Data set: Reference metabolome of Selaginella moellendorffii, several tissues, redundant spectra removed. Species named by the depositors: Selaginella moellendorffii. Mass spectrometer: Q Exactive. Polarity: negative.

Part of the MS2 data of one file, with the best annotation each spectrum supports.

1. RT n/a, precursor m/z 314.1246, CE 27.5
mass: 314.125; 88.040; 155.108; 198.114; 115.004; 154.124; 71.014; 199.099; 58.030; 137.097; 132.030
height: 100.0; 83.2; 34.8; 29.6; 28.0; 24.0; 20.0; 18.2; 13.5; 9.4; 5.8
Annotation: Composition C14H20NO7-; not identified further. (p = 1.00).
Assigned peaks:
  58.030 C2H4NO-
  71.014 C3H3O2-
  88.040 C3H6NO2-
  115.004 C4H3O4-
  132.030 C4H6NO4-
  137.097 C9H13O-
  154.124 C9H16NO-
  155.108 C9H15O2-
  198.114 C10H16NO3-
  199.099 C10H15O4-
  314.125 C14H20NO7- precursor

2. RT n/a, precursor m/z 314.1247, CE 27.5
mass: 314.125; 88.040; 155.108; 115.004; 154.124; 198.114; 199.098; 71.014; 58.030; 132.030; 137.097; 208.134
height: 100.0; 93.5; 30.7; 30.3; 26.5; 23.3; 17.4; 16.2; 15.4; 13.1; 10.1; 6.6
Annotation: Composition C14H20NO7-; not identified further. Likely class: Carboxylic acids and derivatives. (p = 1.00).
Assigned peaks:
  58.030 C2H4NO-
  71.014 C3H3O2-
  88.040 C3H6NO2-
  115.004 C4H3O4-
  132.030 C4H6NO4-
  137.097 C9H13O-
  154.124 C9H16NO-
  155.108 C9H15O2-
  198.114 C10H16NO3-
  199.098 C10H15O4-
  208.134 C12H18NO2-
  314.125 C14H20NO7- precursor

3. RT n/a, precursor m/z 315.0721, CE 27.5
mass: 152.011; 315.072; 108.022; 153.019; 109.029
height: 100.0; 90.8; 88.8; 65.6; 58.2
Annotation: Ion C13H15O9-, likely [M-H]- of C13H16O9; structure open. (p = 1.00).
Assigned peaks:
  108.022 C6H4O2-•
  109.029 C6H5O2-
  152.011 C7H4O4-•
  153.019 C7H5O4-
  315.072 C13H15O9- precursor
Possible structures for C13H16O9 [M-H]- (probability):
  gentisic acid 5-O-beta-glucoside, O=C(O)c1cc(OC2OC(CO)C(O)C(O)C2O)ccc1O (15%)
  Protocatechuic acid 4-O-beta-glucoside, O=C(O)c1ccc(OC2OC(CO)C(O)C(O)C2O)c(O)c1 (4%)
  2,3-dihydroxybenzoic acid 3-O-glucoside, O=C(O)c1cccc(OC2OC(CO)C(O)C(O)C2O)c1O (3%)
  2,5-dihydroxybenzoic acid 2-O-glucoside, O=C(O)c1cc(O)ccc1OC1OC(CO)C(O)C(O)C1O (3%)
  not listed (75%)

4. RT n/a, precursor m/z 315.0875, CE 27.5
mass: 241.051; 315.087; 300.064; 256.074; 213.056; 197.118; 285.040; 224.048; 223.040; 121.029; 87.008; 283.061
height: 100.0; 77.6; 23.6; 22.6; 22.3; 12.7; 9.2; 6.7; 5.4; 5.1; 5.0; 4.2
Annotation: Composition C17H15O6-; not identified further. (p = 1.00).
Assigned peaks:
  87.008 C3H3O3-
  121.029 C7H5O2-
  213.056 C13H9O3-
  241.051 C14H9O4- (C3H6O2 lost)
  256.074 C15H12O4-•
  283.061 C16H11O5- (CH4O lost)
  285.040 C15H9O6- (C2H6 lost)
  300.064 C16H12O6-•
  315.087 C17H15O6- precursor

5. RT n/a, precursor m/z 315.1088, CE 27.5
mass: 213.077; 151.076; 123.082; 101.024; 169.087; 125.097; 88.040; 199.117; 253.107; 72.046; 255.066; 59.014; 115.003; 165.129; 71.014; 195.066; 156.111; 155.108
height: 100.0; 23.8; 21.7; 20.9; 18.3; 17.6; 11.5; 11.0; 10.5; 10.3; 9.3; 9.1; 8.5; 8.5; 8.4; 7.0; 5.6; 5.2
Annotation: Composition C14H19O8-; not identified further. (p = 1.00).
Assigned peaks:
  59.014 C2H3O2-
  71.014 C3H3O2-
  101.024 C4H5O3-
  115.003 C4H3O4-
  123.082 C8H11O-
  125.097 C8H13O-
  151.076 C9H11O2-
  155.108 C9H15O2-
  165.129 C11H17O-
  169.087 C9H13O3-
  195.066 C10H11O4-
  213.077 C10H13O5-

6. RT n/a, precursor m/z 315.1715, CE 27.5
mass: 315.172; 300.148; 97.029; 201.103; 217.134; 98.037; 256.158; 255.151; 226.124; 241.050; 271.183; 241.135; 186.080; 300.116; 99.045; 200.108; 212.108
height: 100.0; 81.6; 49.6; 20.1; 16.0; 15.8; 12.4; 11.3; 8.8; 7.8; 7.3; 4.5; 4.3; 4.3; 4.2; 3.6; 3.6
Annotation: Composition C18H23N2O3-; not identified further. (p = 1.00).
Assigned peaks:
  97.029 C5H5O2-
  99.045 C5H7O2-
  200.108 C13H14NO-
  201.103 C12H13N2O-
  212.108 C14H14NO-
  226.124 C15H16NO- (C3H7NO2 lost)
  241.135 C15H17N2O- (C3H6O2 lost)
  255.151 C16H19N2O- (C2H4O2 lost)
  256.158 C16H20N2O-•
  271.183 C17H23N2O- (CO2 lost)
  300.148 C17H20N2O3-•
  315.172 C18H23N2O3- precursor

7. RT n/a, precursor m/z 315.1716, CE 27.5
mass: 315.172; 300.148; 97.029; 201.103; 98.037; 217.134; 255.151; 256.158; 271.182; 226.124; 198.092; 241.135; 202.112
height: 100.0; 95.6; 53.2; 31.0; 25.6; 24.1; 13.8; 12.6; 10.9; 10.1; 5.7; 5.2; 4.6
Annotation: Composition C18H23N2O3-; not identified further. (p = 1.00).
Assigned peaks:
  97.029 C5H5O2-
  198.092 C13H12NO-
  201.103 C12H13N2O-
  217.134 C13H17N2O- (C5H6O2 lost)
  226.124 C15H16NO- (C3H7NO2 lost)
  241.135 C15H17N2O- (C3H6O2 lost)
  255.151 C16H19N2O- (C2H4O2 lost)
  256.158 C16H20N2O-•
  271.182 C17H23N2O- (CO2 lost)
  300.148 C17H20N2O3-•
  315.172 C18H23N2O3- precursor

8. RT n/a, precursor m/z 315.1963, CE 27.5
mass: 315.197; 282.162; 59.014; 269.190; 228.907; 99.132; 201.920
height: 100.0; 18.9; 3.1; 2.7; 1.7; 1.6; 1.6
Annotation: Composition C20H27O3-; not identified further. (p = 0.99).
Assigned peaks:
  59.014 C2H3O2-
  282.162 C19H22O2-•
  315.197 C20H27O3- precursor

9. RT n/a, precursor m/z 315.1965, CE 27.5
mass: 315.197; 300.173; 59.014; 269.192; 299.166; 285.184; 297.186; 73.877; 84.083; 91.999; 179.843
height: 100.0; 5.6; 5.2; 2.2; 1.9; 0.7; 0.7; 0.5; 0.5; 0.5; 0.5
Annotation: Composition C20H27O3-; not identified further. (p = 1.00).
Assigned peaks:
  59.014 C2H3O2-
  269.192 C19H25O- (CH2O2 lost)
  297.186 C20H25O2- (H2O lost)
  299.166 C19H23O3- (CH4 lost)
  300.173 C19H24O3-•
  315.197 C20H27O3- precursor

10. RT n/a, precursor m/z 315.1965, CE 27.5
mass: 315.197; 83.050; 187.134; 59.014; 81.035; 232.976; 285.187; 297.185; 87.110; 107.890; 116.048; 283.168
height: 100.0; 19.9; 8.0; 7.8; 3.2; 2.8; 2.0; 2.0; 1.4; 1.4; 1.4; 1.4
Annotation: Composition C20H27O3-; not identified further. (p = 1.00).
Assigned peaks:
  59.014 C2H3O2-
  81.035 C5H5O-
  83.050 C5H7O-
  187.134 C10H19O3-
  285.187 C19H25O2- (CH2O lost)
  315.197 C20H27O3- precursor

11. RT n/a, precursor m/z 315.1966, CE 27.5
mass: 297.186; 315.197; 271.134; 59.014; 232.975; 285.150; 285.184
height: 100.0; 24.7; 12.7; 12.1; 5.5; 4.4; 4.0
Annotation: Composition C20H27O3-; not identified further. (p = 1.00).
Assigned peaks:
  59.014 C2H3O2-
  271.134 C17H19O3- (C3H8 lost)
  285.150 C18H21O3- (C2H6 lost)
  297.186 C20H25O2- (H2O lost)
  315.197 C20H27O3- precursor

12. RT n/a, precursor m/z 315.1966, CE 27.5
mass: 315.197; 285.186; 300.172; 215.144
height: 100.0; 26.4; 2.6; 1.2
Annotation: Composition C20H27O3-; not identified further. (p = 1.00).
Assigned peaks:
  215.144 C15H19O-
  285.186 C19H25O2- (CH2O lost)
  315.197 C20H27O3- precursor

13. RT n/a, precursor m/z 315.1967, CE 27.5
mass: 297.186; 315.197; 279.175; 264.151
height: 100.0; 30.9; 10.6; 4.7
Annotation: Composition C20H27O3-; not identified further. (p = 1.00).
Assigned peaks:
  279.175 C20H23O- (2 H2O lost)
  297.186 C20H25O2- (H2O lost)
  315.197 C20H27O3- precursor

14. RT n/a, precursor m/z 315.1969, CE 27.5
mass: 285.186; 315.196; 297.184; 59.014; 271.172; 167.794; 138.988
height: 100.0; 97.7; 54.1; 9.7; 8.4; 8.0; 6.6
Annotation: Composition C20H27O3-; not identified further. (p = 1.00).
Assigned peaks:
  59.014 C2H3O2-
  271.172 C18H23O2- (C2H4O lost)
  285.186 C19H25O2- (CH2O lost)
  315.196 C20H27O3- precursor

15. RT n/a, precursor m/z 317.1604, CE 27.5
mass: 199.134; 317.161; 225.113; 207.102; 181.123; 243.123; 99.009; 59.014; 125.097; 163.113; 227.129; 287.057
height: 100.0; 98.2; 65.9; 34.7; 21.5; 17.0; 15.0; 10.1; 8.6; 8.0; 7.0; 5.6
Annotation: Composition C15H25O7-; not identified further. (p = 1.00).
Assigned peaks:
  59.014 C2H3O2-
  99.009 C4H3O3-
  125.097 C8H13O-
  163.113 C11H15O-
  181.123 C11H17O2-
  199.134 C11H19O3-
  207.102 C12H15O3-
  225.113 C12H17O4- (C3H8O3 lost)
  227.129 C12H19O4- (C3H6O3 lost)
  243.123 C12H19O5- (C3H6O2 lost)
  317.161 C15H25O7- precursor

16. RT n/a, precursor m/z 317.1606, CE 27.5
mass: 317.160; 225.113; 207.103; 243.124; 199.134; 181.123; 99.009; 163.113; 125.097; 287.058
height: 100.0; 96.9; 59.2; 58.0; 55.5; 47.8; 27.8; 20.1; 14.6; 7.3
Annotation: Composition C15H25O7-; not identified further. (p = 1.00).
Assigned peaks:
  99.009 C4H3O3-
  125.097 C8H13O-
  163.113 C11H15O-
  181.123 C11H17O2-
  199.134 C11H19O3-
  207.103 C12H15O3-
  225.113 C12H17O4- (C3H8O3 lost)
  243.124 C12H19O5- (C3H6O2 lost)
  317.160 C15H25O7- precursor

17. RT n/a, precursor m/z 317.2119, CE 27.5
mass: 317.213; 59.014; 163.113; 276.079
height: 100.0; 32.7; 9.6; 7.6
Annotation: Composition C20H29O3-; not identified further. (p = 0.96).
Assigned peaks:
  59.014 C2H3O2-
  163.113 C11H15O-
  317.213 C20H29O3- precursor

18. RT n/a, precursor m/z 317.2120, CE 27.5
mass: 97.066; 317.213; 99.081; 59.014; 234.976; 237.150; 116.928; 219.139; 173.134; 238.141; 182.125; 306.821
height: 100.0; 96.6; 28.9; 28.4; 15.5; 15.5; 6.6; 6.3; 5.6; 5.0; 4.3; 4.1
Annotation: Composition C20H29O3-; not identified further. (p = 1.00).
Assigned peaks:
  59.014 C2H3O2-
  97.066 C6H9O-
  99.081 C6H11O-
  173.134 C13H17-
  219.139 C14H19O2- (C6H10O lost)
  237.150 C14H21O3- (C6H8 lost)
  317.213 C20H29O3- precursor

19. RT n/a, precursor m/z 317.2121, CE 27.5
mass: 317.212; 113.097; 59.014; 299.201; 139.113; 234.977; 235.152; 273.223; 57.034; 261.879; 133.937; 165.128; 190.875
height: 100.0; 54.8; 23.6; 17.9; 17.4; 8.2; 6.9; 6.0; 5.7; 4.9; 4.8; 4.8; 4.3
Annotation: Composition C20H29O3-; not identified further. (p = 1.00).
Assigned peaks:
  57.034 C3H5O-
  59.014 C2H3O2-
  113.097 C7H13O-
  139.113 C9H15O-
  165.128 C11H17O-
  273.223 C19H29O- (CO2 lost)
  299.201 C20H27O2- (H2O lost)
  317.212 C20H29O3- precursor

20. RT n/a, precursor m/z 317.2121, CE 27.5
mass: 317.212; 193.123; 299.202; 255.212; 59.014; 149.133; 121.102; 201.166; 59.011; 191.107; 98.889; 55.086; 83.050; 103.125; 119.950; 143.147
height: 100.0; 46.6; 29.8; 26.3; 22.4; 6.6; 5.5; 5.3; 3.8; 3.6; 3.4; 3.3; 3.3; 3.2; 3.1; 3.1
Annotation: Composition C20H29O3-; not identified further. (p = 1.00).
Assigned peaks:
  59.014 C2H3O2-
  83.050 C5H7O-
  121.102 C9H13-
  149.133 C11H17-
  191.107 C12H15O2-
  193.123 C12H17O2-
  201.166 C15H21-
  255.212 C19H27- (CH2O3 lost)
  299.202 C20H27O2- (H2O lost)
  317.212 C20H29O3- precursor

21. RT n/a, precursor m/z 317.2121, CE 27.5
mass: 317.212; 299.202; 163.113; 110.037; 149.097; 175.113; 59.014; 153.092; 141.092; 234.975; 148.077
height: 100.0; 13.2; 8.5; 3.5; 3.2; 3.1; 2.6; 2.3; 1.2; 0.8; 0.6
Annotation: Composition C20H29O3-; not identified further. (p = 1.00).
Assigned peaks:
  59.014 C2H3O2-
  110.037 C6H6O2-•
  141.092 C8H13O2-
  149.097 C10H13O-
  153.092 C9H13O2-
  163.113 C11H15O-
  175.113 C12H15O-
  299.202 C20H27O2- (H2O lost)
  317.212 C20H29O3- precursor

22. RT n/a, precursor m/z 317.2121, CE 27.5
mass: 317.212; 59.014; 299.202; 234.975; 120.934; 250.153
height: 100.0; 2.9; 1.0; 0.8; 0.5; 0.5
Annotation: Composition C20H29O3-; not identified further. (p = 1.00).
Assigned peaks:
  59.014 C2H3O2-
  299.202 C20H27O2- (H2O lost)
  317.212 C20H29O3- precursor
